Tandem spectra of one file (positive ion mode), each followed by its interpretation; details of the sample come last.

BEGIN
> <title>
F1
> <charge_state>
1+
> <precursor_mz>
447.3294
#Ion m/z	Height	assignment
55.0169	95	C3H3O+
57.0325	204	C3H5O+
61.0286	84	C2H5O2+
69.0337	999	C4H5O+
69.0714	77
71.0852	93	C5H11+
81.0327	193	C5H5O+
81.0698	88	C6H9+
83.0492	245	C5H7O+
93.0696	135	C7H9+
95.0874	159
97.1003	129	C7H13+
99.0442	292	C5H7O2+
111.0442	424	C6H7O2+
112.0446	83
117.0562	109
121.1008	87	C9H13+
129.0540	978	C6H9O3+
135.1180	97
147.0641	187	C6H11O4+
149.1312	263
151.1469	122
165.0750	104	C6H13O5+
186.2202	168
195.1730	176
247.2432	173
265.2555	171
411.3089	135	C24H43O5+ loss of 2 H2O
END
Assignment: Ion C24H47O7+, likely [M+H]+ of C24H46O7; structure open. tR 474 s.

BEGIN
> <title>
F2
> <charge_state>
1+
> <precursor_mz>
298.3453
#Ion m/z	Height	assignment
41.0392	103	C3H5+
43.0541	640	C3H7+
46.0644	235	C2H8N+
57.0694	398	C4H9+
58.0651	81	C3H8N+
71.0852	101	C5H11+
72.0794	53
74.0967	999	C4H12N+
85.1003	47	C6H13+
95.0844	95
195.1151	107
298.3489	128	C20H44N+ (precursor)
END
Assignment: The ion is C20H44N+. tR 483 s.

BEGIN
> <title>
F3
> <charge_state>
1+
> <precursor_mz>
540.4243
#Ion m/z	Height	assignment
43.0541	75	C3H7+
44.0487	19
49.9835	11
57.0689	92	C4H9+
58.0649	19
62.0597	107	C2H8NO+
67.0537	65	C5H7+
69.0687	37
81.0699	331	C6H9+
83.0833	12
84.0810	137	C5H10N+
85.1022	15
95.0849	80	C7H11+
101.0229	17
102.0910	701	C5H12NO+
111.0805	12
123.1161	435	C9H15+
128.1053	22
186.2198	10
283.2630	999	C18H35O2+
284.2658	35
340.3205	727	C21H42NO2+
341.3255	26
366.3353	47	C23H44NO2+
422.3936	11
END
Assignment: Ion C31H58NO6+, likely [M+H]+ of C31H57NO6; structure open. Likely class: Fatty Acyls. tR 494 s.
Candidates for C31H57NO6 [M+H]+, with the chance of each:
  CCCCCCCCCCCCCCCC(=O)OCCN1C(C)(C)CC(OC(=O)CCC(=O)O)CC1(C)C (in silico): 0.23
  something else: 0.77

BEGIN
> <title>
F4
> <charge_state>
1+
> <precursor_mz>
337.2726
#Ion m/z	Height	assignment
41.0375	207	C3H5+
43.0522	174
55.0545	223	C4H7+
57.0337	321	C3H5O+
67.0537	999	C5H7+
69.0693	504	C5H9+
71.0502	68
77.0387	97	C6H5+
81.0695	831	C6H9+
83.0853	378	C6H11+
91.0546	246	C7H7+
95.0484	283	C6H7O+
95.0844	536	C7H11+
97.0639	191	C6H9O+
97.1015	352	C7H13+
98.1011	165
105.0665	141
107.0812	105
109.1017	451	C8H13+
121.0993	347
123.1174	367	C9H15+
125.0952	229	C8H13O+
135.1180	172
149.1310	133
191.0329	269
273.1009	53
301.1083	135
337.2720	999	C21H37O3+ (precursor)
END
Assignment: The ion is C21H37O3+. Possibly formed in the source. tR 495 s.

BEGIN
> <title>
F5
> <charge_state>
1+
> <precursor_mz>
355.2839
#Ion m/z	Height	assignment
69.0686	72
81.0702	103	C6H9+
83.0854	71	C6H11+
85.0989	59
95.0856	103	C7H11+
97.1000	83
99.0795	41	C6H11O+
107.0837	37
109.1005	135	C8H13+
111.1164	51	C8H15+
113.0945	45
121.1022	76
133.1011	67	C10H13+
149.1283	70
151.1468	58
155.1424	96	C10H19O+
161.1309	115
163.1496	119
165.1635	140	C12H21+
175.1457	53
179.1776	103
185.1553	41
189.1640	65	C14H21+
245.1973	41
245.2253	606	C18H29+
247.2417	44	C18H31+
263.2362	999	C18H31O+ loss of C3H8O3
337.2719	714	C21H37O3+ loss of H2O
END
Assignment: MG 18:2, C21H38O4, [M+H]+ (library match). tR 496 s.

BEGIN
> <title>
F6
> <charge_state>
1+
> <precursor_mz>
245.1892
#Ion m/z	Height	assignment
57.0331	944	C3H5O+
85.0651	124	C5H9O+
91.0536	48	C7H7+
99.0800	96	C6H11O+
107.0850	400	C8H11+
111.0807	256	C7H11O+
119.0843	68
121.1000	118	C9H13+
123.0807	72	C8H11O+
125.0954	90	C8H13O+
131.0865	124
133.1015	210	C10H13+
135.1162	124	C10H15+
137.0963	138	C9H13O+
145.1012	110	C11H13+
147.1153	56
157.0994	80
161.1320	211	C12H17+ loss of C5H8O
171.1172	92	C13H15+ loss of C4H10O
173.1316	999	C13H17+ loss of C4H8O
185.1320	84	C14H17+ loss of C3H8O
187.1492	192
189.1277	103	C13H17O+ loss of C4H8
189.1653	133
199.1473	50	C15H19+ loss of C2H6O
203.1422	60	C14H19O+ loss of C3H6
227.1772	118
245.1889	307	C17H25O+ (precursor)
END
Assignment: The ion is C17H25O+. tR 501 s.

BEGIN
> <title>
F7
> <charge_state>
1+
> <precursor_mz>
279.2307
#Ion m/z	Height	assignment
55.0530	39
67.0537	247	C5H7+
77.9667	31
81.0700	607	C6H9+
83.0838	28
93.0699	30	C7H9+
95.0852	301	C7H11+
97.0628	41
97.1002	28	C7H13+
109.1009	283	C8H13+
123.0811	25	C8H11O+
123.1162	376	C9H15+
125.0946	31
133.1008	28	C10H13+
137.1342	157
147.1163	33	C11H15+
149.0216	37
159.1144	45
165.1254	25
183.1154	25
185.1273	28
191.1429	42	C13H19O+ loss of C5H12O
195.1394	50
209.1526	89	C13H21O2+ loss of C5H10
223.1694	53	C14H23O2+ loss of C4H8
233.2245	25
261.2214	70	C18H29O+ loss of H2O
279.2320	999	C18H31O2+ (precursor)
END
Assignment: The ion is C18H31O2+. tR 502 s.

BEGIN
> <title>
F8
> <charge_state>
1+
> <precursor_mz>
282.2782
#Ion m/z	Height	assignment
41.0378	446	C3H5+
43.0178	31
43.0541	767	C3H7+
44.0125	144	CH2NO+
55.0171	48	C3H3O+
55.0539	999	C4H7+
57.0697	532	C4H9+
59.0377	21
67.0541	146	C5H7+
69.0693	551	C5H9+
71.0853	78	C5H11+
72.0443	51	C3H6NO+
72.0811	61	C4H10N+
77.0387	32
79.0537	81	C6H7+
81.0702	173	C6H9+
83.0492	53	C5H7O+
83.0853	132	C6H11+
84.0815	19
86.0967	33
91.0561	41
93.0700	95	C7H9+
95.0854	91	C7H11+
97.0659	103
97.1011	80	C7H13+
107.0857	28
109.1006	51	C8H13+
111.0806	22
END
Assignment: Ion C18H36NO+, likely [M+H]+ of C18H35NO; structure open. tR 513 s.

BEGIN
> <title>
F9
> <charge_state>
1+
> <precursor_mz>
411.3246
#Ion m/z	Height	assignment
69.0690	566	C5H9+
81.0702	467	C6H9+
83.0490	393	C5H7O+
95.0859	302	C7H11+
97.0646	509	C6H9O+
97.1003	458	C7H13+
107.0848	334	C8H11+
119.0843	276
123.1173	319	C9H15+
131.0830	231
135.0785	259
143.0860	239	C11H11+
145.1028	246
147.1165	990	C11H15+
173.1302	309
199.1475	853	C15H19+
200.1492	299
211.1470	663	C16H19+
239.1407	216
239.1788	294	C18H23+
241.1540	250
251.1801	239	C19H23+
269.1890	999	C19H25O+
297.2177	364
335.2699	291
353.2842	280	C25H37O+ loss of C3H6O
393.3138	741	C28H41O+ loss of H2O
411.3228	833	C28H43O2+ (precursor)
END
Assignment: The ion is C28H43O2+. tR 521 s.
Candidates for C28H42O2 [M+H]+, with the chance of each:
  CC(C=CC(C)C(C)(C)O)C1CCC2C3=CCC4=CC(=O)CCC4(C)C3CCC21C (in silico): 0.17
  something else: 0.83

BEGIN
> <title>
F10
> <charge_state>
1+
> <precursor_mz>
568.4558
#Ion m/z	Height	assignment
43.0544	11
44.0490	72	C2H6N+
57.0695	71	C4H9+
62.0607	86	C2H8NO+
67.0539	62	C5H7+
79.0539	13
81.0701	260	C6H9+
83.0859	16
84.0809	132	C5H10N+
85.0992	21
95.0849	111	C7H11+
101.0221	24
102.0911	788	C5H12NO+
110.0992	11
123.1165	651	C9H15+
128.1056	46
149.1352	15
156.0255	17
195.1199	11
287.1296	16
311.2941	999	C20H39O2+
312.3004	59
368.3525	872	C23H46NO2+
369.3563	27
385.1652	11
394.3643	81
395.1834	12
450.4263	11
END
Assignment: Ion C33H62NO6+, likely [M+H]+ of C33H61NO6; structure open. tR 526 s.
Candidates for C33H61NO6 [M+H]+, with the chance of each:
  CCCCCCCCCCCCCCCCCC(=O)OCCN1C(C)(C)CC(OC(=O)CCC(=O)O)CC1(C)C (in silico): 0.22
  something else: 0.78

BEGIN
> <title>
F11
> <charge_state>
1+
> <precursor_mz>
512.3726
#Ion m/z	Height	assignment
41.0379	80	C3H5+
55.0539	91	C4H7+
57.0693	174	C4H9+
69.0694	999	C5H9+
74.0233	74	C2H4NO2+
79.0541	40	C6H7+
81.0698	166	C6H9+
83.0855	231	C6H11+
88.0388	66	C3H6NO2+
93.0698	119	C7H9+
95.0849	160	C7H11+
105.0698	121	C8H9+
107.0851	104	C8H11+
109.1005	54	C8H13+
119.0847	69	C9H11+
121.1004	106	C9H13+
123.1165	47	C9H15+
131.0852	63	C10H11+
133.1010	98	C10H13+
135.1165	47	C10H15+
145.1017	89	C11H13+
147.1166	72	C11H15+
157.1008	55	C12H13+
159.1168	197	C12H15+
161.1315	67	C12H17+
171.1167	51	C13H15+
173.1326	44	C13H17+
185.1322	43	C14H17+
END
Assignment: The ion is C32H50NO4+. Likely class: Steroids and steroid derivatives. tR 528 s.

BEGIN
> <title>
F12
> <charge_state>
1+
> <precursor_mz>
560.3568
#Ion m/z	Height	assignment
46.0286	48	CH4NO+
55.0543	134	C4H7+
57.0698	78	C4H9+
60.0436	193	C2H6NO+
69.0693	999	C5H9+
70.0286	44	C3H4NO+
74.0231	140	C2H4NO2+
81.0699	202	C6H9+
83.0840	239
88.0392	306	C3H6NO2+
93.0700	63	C7H9+
95.0852	100	C7H11+
105.0696	45	C8H9+
107.0852	86	C8H11+
109.1005	58	C8H13+
116.0341	78	C4H6NO3+
117.0689	41	C9H9+
119.0851	107	C9H11+
123.1165	52	C9H15+
133.1009	75	C10H13+
134.0440	200	C4H8NO4+
135.1170	56	C10H15+
145.1018	81	C11H13+
147.1165	45	C11H15+
157.1021	78
161.0954	40
161.1308	72
169.0994	39
END
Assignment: Ion C32H50NO7+, likely [M+H]+ of C32H49NO7; structure open. tR 531 s.

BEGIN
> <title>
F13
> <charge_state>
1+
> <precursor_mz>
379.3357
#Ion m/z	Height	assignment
41.0376	25
57.0693	224	C4H9+
67.0532	27
69.0695	999	C5H9+
81.0698	54	C6H9+
83.0859	146	C6H11+
93.0695	26
95.0858	40	C7H11+
107.0853	41	C8H11+
109.1006	31
121.1005	32
123.1165	61	C9H15+
125.1328	63	C9H17+
133.1007	28
135.1162	24
145.1009	90	C11H13+
147.1163	45	C11H15+
149.1329	34
159.1162	112	C12H15+
161.1324	40
171.1166	25
173.1320	34
199.1471	27
201.1623	27
213.1638	35
253.1950	51	C19H25+
295.2409	36
379.3341	57	C28H43+ (precursor)
END
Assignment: The ion is C28H43+. tR 545 s.
Candidates, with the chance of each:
  Ergosterol, CC(C)C(C)C=CC(C)C1CCC2C3=CC=C4CC(O)CCC4(C)C3CCC21C as [M+H-H2O]+: 0.26
  CC(C)C(C)C=CC(C)C1CCC2C3C(O)C=C4CC(O)CCC4(C)C3CCC12C as [M+H-2H2O]+: 0.08
  CC1=C(C=CC2=CCCC3(C)C2CCC3C(C)C=CC(C)C(C)C)CC(O)CC1 as [M+H-H2O]+: 0.04
  ergosta-7,22-diene-3beta,6beta-diol, CC(C)C(C)C=CC(C)C1CCC2C3=CC(O)C4CC(O)CCC4(C)C3CCC21C as [M+H-2H2O]+: 0.03
  something else: 0.59

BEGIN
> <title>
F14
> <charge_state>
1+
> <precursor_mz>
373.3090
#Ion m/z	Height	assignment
43.0177	261	C2H3O+
69.0685	575
81.0699	781	C6H9+
83.0865	343
93.0677	401
95.0851	353	C7H11+
97.1000	256
105.0677	198
107.0854	574	C8H11+
109.1008	391	C8H13+
119.0864	391
123.1164	698	C9H15+
133.1006	253	C10H13+
135.0797	387	C9H11O+
135.1154	245
137.1302	330
149.0967	999	C10H13O+
149.1299	232
161.1346	253
175.1503	216
191.1804	208
201.1633	342	C15H21+
213.1642	195	C16H21+
215.1792	306	C16H23+
217.1963	521
219.2110	202	C16H27+
273.2215	207	C19H29O+
355.2982	197	C25H39O+ loss of H2O
END
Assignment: The ion is C25H41O2+. tR 558 s.

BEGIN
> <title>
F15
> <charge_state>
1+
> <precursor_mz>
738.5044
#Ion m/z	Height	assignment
67.0537	383	C5H7+
69.0698	156	C5H9+
71.0851	164	C5H11+
79.0539	455	C6H7+
81.0701	538	C6H9+
83.0844	229	C6H11+
85.0639	143	C5H9O+
93.0707	242	C7H9+
95.0845	367	C7H11+
105.0699	85	C8H9+
107.0855	222	C8H11+
109.1007	394	C8H13+
121.1002	225	C9H13+
123.1156	91
133.0998	79
135.1175	322	C10H15+
137.1303	80
147.1155	166
149.1312	101
153.1250	116
161.1311	125
173.1344	75
177.1640	106	C13H21+
243.2098	100	C18H27+
261.2158	92
263.2365	233	C18H31O+
306.2766	149
597.4855	999
END
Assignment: PE 36:5, C41H72NO8P, [M+H]+; phosphatidylethanolamine by its class-specific fragments. tR 590 s.

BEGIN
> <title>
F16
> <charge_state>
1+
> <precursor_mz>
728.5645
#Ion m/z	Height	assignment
56.0493	114	C3H6N+
60.0438	67	C2H6NO+
67.0526	44
69.0686	44
79.0535	29
81.0701	88	C6H9+
83.0855	43	C6H11+
95.0841	41
96.0826	30
97.0999	46
105.0697	48	C8H9+
108.0805	86	C7H10N+
111.1170	34
123.1157	28
135.1177	54
147.1164	82	C11H15+
149.1315	27
247.2417	33
254.2463	35
259.2422	142	C19H31+
272.2578	127	C16H34NO2+
276.2675	999	C19H34N+
277.2459	42
277.2702	49
294.2791	99	C19H36NO+
368.3141	34
530.4901	45
532.5105	40
END
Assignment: [M+H]+ of HexCer 35:2;O3, C41H77NO9. tR 592 s.

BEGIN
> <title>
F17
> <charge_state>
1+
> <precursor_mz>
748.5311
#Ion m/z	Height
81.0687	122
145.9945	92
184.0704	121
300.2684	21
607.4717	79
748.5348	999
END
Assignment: Unassigned. tR 593 s.

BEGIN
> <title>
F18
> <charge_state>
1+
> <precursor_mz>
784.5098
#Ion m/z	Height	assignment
55.0532	73	C4H7+
60.0435	66	C2H6NO+
67.0540	311	C5H7+
69.0690	83	C5H9+
81.0695	539	C6H9+
85.0989	52
88.0389	58	C3H6NO2+
91.0534	68	C7H7+
95.0851	489	C7H11+
97.1004	153	C7H13+
109.1003	177	C8H13+
121.1002	126	C9H13+
123.1158	111	C9H15+
125.0944	54
133.1011	100	C10H13+
135.1144	135
147.1163	62	C11H15+
151.1436	82
161.1348	71
175.1499	70
184.0744	261
245.2257	54	C18H29+
263.1967	53
263.2359	172	C18H31O+
337.2718	103	C21H37O3+
350.2686	93	C21H36NO3+
599.5018	999	C39H67O4+
600.5009	71
END
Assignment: Fragments are those of a phosphatidylserine. Mass fits PS 36:4, C42H74NO10P, as [M+H]+. tR 601 s.

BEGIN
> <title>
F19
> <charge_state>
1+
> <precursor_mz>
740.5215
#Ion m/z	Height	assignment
44.0486	170	C2H6N+
67.0538	393	C5H7+
69.0690	140	C5H9+
81.0696	553	C6H9+
83.0851	122	C6H11+
91.0535	106	C7H7+
93.0696	161	C7H9+
95.0850	474	C7H11+
97.1002	108	C7H13+
105.0699	60	C8H9+
107.0854	75	C8H11+
109.1007	273	C8H13+
119.0850	49	C9H11+
121.1002	84	C9H13+
123.1159	296	C9H15+
133.1002	67	C10H13+
135.1165	75	C10H15+
137.1319	72	C10H17+
147.1161	66	C11H15+
161.1324	81	C12H17+
163.1472	55	C12H19+
175.1464	117
263.2364	198	C18H31O+
306.2788	87	C20H36NO+
319.2646	52
337.2722	81	C21H37O3+
599.5030	999	C39H67O4+
600.5077	75
END
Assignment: PE 36:4, C41H74NO8P, [M+H]+; phosphatidylethanolamine by its class-specific fragments. tR 605 s.

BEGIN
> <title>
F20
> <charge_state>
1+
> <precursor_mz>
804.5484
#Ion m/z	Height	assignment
56.0494	45	C3H6N+
86.0965	434	C5H12N+
91.0530	32
93.0694	24
95.0862	77	C7H11+
122.9429	30
127.1127	38
146.9812	999	C2H5NaO4P+
147.1117	14
149.1315	49	C11H17+
163.1459	43
177.1639	28
245.2254	66	C18H29+
308.1603	15
337.2723	11
464.9923	11
465.2382	77
597.3281	11
599.5010	205
600.5057	17
621.4833	703
621.6459	19
622.4838	79
624.1362	23
745.4779	101	C41H71NaO8P+ loss of C3H9N
746.4753	24
804.5506	61	C44H80NNaO8P+ (precursor)
END
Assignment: Ion C44H80NNaO8P+, likely [M+Na]+ of C44H80NO8P; structure open. tR 606 s.

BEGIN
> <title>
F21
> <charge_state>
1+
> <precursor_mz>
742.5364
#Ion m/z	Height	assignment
43.0542	74	C3H7+
44.0488	238	C2H6N+
57.0684	58
62.0593	97	C2H8NO+
67.0535	166	C5H7+
69.0689	165	C5H9+
79.0537	58	C6H7+
81.0699	342	C6H9+
83.0849	207	C6H11+
95.0845	466	C7H11+
97.1003	155	C7H13+
107.0848	54	C8H11+
109.1005	181	C8H13+
111.1169	88	C8H15+
119.0842	61
121.0995	221
133.1006	86	C10H13+
135.1168	115	C10H15+
137.1317	81	C10H17+
149.1334	80
163.1490	63
247.2398	46
263.2367	88	C18H31O+
265.2495	147
306.2786	65	C20H36NO+
339.2835	49
601.5179	999	C39H69O4+
602.5210	74
END
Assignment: [M+H]+ of PE 36:3, C41H76NO8P (rule-based lipid annotation). tR 620 s.

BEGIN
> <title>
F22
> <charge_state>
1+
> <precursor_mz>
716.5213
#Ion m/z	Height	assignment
44.0485	208	C2H6N+
57.0685	267
67.0529	303
69.0693	124	C5H9+
71.0848	361	C5H11+
81.0691	445	C6H9+
83.0836	365
85.1019	99	C6H13+
91.0532	140	C7H7+
93.0693	72	C7H9+
95.0843	938
97.1008	248	C7H13+
105.0669	94
109.1004	446	C8H13+
110.1025	87
111.0802	83	C7H11O+
121.0993	112
123.1156	227
135.1172	127	C10H15+
137.1323	88	C10H17+
151.1460	99
175.1457	95
184.0747	100	C12H10NO+
189.1646	77
239.2357	249	C16H31O+
263.2360	71	C18H31O+
306.2776	104	C20H36NO+
575.5021	999	C37H67O4+
END
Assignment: The ion is C39H75NO8P+. tR 624 s.

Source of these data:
Sample origin: Penicillium atrosanguineum
MS platform: 6545 Q-TOF LC/MS
Preparation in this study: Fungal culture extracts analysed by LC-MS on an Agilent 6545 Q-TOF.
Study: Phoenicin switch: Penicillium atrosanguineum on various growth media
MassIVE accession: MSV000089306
